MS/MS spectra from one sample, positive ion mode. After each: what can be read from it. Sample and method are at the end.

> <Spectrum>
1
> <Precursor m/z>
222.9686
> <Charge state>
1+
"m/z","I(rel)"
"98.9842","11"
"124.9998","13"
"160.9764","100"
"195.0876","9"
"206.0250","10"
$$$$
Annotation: Composition C4H10Cl2O4P+; not identified further. May be an in-source fragment. Elutes at 1.0 min.

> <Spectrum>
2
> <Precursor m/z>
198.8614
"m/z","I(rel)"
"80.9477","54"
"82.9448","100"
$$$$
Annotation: Unknown. Elutes at 1.2 min.

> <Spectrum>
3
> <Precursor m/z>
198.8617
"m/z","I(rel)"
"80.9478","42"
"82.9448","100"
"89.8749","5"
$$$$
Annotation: Unknown. Elutes at 1.3 min.

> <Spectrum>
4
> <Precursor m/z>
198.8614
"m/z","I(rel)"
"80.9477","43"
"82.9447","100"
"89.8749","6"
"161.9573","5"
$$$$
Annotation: Not annotated. Elutes at 1.3 min.

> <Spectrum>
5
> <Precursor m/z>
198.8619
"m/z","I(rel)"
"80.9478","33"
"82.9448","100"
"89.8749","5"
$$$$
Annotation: Unknown. Elutes at 1.4 min.

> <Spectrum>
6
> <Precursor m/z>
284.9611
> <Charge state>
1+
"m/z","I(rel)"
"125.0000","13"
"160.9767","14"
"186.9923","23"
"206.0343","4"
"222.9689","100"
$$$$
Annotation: Neutral formula C6H12Cl3O4P ([M+H]+); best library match Tris(2-chloroethyl) phosphate, SMILES O=P(OCCCl)(OCCCl)OCCCl. Belongs to Organic acids and derivatives / Organic phosphoric acids and derivatives. Elutes at 1.4 min.

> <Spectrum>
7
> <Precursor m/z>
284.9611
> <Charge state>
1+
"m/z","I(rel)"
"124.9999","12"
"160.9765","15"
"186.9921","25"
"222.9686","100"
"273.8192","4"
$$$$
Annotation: Tris(2-chloroethyl) phosphate, C6H12Cl3O4P, [M+H]+, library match (level 2). SMILES O=P(OCCCl)(OCCCl)OCCCl. Class: Organic acids and derivatives > Organic phosphoric acids and derivatives. Elutes at 1.5 min.

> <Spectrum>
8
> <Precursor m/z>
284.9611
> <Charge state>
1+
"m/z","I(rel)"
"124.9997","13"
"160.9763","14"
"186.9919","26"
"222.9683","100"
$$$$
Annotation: Neutral formula C6H12Cl3O4P ([M+H]+); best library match Tris(2-chloroethyl) phosphate, SMILES O=P(OCCCl)(OCCCl)OCCCl. (Organic acids and derivatives > Organic phosphoric acids and derivatives). Elutes at 1.6 min.

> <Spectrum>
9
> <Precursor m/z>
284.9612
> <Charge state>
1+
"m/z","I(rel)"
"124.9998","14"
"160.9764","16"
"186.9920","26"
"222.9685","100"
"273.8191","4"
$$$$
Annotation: Putatively Tris(2-chloroethyl) phosphate (C6H12Cl3O4P, [M+H]+): O=P(OCCCl)(OCCCl)OCCCl. Class: Organic phosphoric acids and derivatives. Elutes at 1.7 min.

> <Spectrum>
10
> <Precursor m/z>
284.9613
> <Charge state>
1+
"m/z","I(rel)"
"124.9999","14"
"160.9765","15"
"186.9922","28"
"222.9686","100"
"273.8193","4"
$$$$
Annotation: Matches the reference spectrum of Tris(2-chloroethyl) phosphate. Formula C6H12Cl3O4P, ion [M+H]+, structure O=P(OCCCl)(OCCCl)OCCCl. (Organic acids and derivatives / Organic phosphoric acids and derivatives). Elutes at 1.8 min.

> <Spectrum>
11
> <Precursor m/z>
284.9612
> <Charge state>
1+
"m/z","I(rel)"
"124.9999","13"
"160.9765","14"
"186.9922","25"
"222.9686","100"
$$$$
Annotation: [M+H]+, C6H12Cl3O4P, C(Cl)COP(=O)(OCCCl)OCCCl, Tris(2-chloroethyl) phosphate [level 2] No standard was run, so an isomer is possible. Compound class: Organic acids and derivatives / Organic phosphoric acids and derivatives. Elutes at 1.8 min.

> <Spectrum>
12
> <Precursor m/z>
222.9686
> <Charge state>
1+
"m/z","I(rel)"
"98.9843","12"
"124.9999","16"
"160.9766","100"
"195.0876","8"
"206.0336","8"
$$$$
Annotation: Composition C4H10Cl2O4P+; not identified further. May be an in-source fragment. Elutes at 1.9 min.

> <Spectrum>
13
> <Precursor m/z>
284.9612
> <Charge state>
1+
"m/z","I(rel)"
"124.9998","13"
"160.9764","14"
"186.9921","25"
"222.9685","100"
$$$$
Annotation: [M+H]+ of Tris(2-chloroethyl) phosphate (C6H12Cl3O4P); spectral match. O=P(OCCCl)(OCCCl)OCCCl. Compound class: Organic acids and derivatives > Organic phosphoric acids and derivatives. Elutes at 1.9 min.

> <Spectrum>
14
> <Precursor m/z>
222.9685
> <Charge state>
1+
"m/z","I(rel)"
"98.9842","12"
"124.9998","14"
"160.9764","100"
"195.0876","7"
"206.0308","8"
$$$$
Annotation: Composition C4H10Cl2O4P+; not identified further. May be an in-source fragment. Elutes at 2.0 min.

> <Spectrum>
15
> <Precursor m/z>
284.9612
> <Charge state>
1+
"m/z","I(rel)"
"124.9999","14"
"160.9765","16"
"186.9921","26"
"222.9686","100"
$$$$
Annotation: C6H12Cl3O4P, seen as [M+H]+. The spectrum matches Tris(2-chloroethyl) phosphate, O=P(OCCCl)(OCCCl)OCCCl (MSI level 2). (Organic acids and derivatives / Organic phosphoric acids and derivatives). Elutes at 2.0 min.

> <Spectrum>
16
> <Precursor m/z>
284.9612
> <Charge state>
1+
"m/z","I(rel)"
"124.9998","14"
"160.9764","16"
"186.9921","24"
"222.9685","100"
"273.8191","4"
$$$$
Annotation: C6H12Cl3O4P, seen as [M+H]+. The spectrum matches Tris(2-chloroethyl) phosphate, O(CCCl)P(=O)(OCCCl)OCCCl (MSI level 2). Class: Organic acids and derivatives > Organic phosphoric acids and derivatives. Elutes at 2.1 min.

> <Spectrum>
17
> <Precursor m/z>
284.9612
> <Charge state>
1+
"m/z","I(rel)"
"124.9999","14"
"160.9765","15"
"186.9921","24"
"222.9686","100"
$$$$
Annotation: Tris(2-chloroethyl) phosphate, C6H12Cl3O4P, [M+H]+, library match (level 2). SMILES O=P(OCCCl)(OCCCl)OCCCl. Belongs to Organic acids and derivatives > Organic phosphoric acids and derivatives. Elutes at 2.2 min.

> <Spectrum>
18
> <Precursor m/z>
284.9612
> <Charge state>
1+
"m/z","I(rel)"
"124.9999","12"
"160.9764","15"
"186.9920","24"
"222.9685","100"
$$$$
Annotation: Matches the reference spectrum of Tris(2-chloroethyl) phosphate. Formula C6H12Cl3O4P, ion [M+H]+, structure O=P(OCCCl)(OCCCl)OCCCl. Belongs to Organic acids and derivatives / Organic phosphoric acids and derivatives. Elutes at 2.3 min.

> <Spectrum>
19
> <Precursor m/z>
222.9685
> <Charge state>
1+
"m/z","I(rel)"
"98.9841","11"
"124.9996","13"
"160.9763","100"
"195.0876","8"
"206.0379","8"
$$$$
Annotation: Composition C4H10Cl2O4P+; not identified further. May be an in-source fragment. Elutes at 2.3 min.

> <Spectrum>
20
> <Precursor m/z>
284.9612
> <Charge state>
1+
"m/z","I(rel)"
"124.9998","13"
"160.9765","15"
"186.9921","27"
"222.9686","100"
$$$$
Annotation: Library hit: Tris(2-chloroethyl) phosphate; C6H12Cl3O4P; [M+H]+; O=P(OCCCl)(OCCCl)OCCCl. Belongs to Organic acids and derivatives > Organic phosphoric acids and derivatives. Elutes at 2.4 min.

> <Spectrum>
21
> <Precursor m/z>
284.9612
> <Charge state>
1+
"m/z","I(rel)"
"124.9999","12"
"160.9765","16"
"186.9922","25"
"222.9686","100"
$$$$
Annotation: Putatively Tris(2-chloroethyl) phosphate (C6H12Cl3O4P, [M+H]+): O=P(OCCCl)(OCCCl)OCCCl. (Organic phosphoric acids and derivatives). Elutes at 2.5 min.

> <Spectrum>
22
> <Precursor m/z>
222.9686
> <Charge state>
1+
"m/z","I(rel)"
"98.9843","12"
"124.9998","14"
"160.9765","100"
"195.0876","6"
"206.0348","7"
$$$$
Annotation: Composition C4H10Cl2O4P+; not identified further. May be an in-source fragment. Elutes at 2.5 min.

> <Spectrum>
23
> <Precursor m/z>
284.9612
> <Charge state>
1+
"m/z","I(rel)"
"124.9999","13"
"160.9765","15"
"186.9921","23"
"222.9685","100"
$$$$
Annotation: [M+H]+ of Tris(2-chloroethyl) phosphate (C6H12Cl3O4P); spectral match. O=P(OCCCl)(OCCCl)OCCCl A positional isomer or stereoisomer could give the same spectrum. (Organic phosphoric acids and derivatives). Elutes at 2.5 min.

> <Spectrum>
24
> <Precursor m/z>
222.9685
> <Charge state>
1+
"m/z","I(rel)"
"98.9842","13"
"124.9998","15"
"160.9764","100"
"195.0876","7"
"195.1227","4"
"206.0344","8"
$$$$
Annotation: Composition C4H10Cl2O4P+; not identified further. May be an in-source fragment. Elutes at 2.6 min.

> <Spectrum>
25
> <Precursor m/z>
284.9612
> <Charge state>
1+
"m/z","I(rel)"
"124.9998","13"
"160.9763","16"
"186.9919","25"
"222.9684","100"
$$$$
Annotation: Neutral formula C6H12Cl3O4P ([M+H]+); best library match Tris(2-chloroethyl) phosphate, SMILES C(CCl)OP(=O)(OCCCl)OCCCl. Class: Organic phosphoric acids and derivatives. Elutes at 2.6 min.

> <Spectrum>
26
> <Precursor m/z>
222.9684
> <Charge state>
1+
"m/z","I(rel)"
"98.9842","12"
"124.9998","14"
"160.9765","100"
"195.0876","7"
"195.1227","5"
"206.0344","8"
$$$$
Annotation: Composition C4H10Cl2O4P+; not identified further. May be an in-source fragment. Elutes at 2.7 min.

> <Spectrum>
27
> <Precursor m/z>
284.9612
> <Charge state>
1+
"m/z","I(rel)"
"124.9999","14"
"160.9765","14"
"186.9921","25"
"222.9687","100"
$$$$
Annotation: [M+H]+ of Tris(2-chloroethyl) phosphate (C6H12Cl3O4P); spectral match. O=P(OCCCl)(OCCCl)OCCCl Stereochemistry is not determined. (Organic acids and derivatives > Organic phosphoric acids and derivatives). Elutes at 2.7 min.

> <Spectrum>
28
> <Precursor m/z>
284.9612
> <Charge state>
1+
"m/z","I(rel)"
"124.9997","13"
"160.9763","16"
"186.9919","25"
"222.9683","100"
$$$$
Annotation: [M+H]+, C6H12Cl3O4P, O=P(OCCCl)(OCCCl)OCCCl, Tris(2-chloroethyl) phosphate [level 2] Regioisomers cannot be ruled out by MS2. (Organic phosphoric acids and derivatives). Elutes at 2.8 min.

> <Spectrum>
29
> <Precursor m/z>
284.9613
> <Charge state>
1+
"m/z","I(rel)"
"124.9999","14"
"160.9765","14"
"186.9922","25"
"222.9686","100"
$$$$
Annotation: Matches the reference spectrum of Tris(2-chloroethyl) phosphate. Formula C6H12Cl3O4P, ion [M+H]+, structure O=P(OCCCl)(OCCCl)OCCCl. Regioisomers cannot be ruled out by MS2. (Organic acids and derivatives / Organic phosphoric acids and derivatives). Elutes at 2.9 min.

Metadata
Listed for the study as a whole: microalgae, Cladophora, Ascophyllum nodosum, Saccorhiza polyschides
Acquired on: LTQ Orbitrap
Run details: strain: CCAP 66-21A; material: microalgal culture extract; extract: ethyl acetate
Study: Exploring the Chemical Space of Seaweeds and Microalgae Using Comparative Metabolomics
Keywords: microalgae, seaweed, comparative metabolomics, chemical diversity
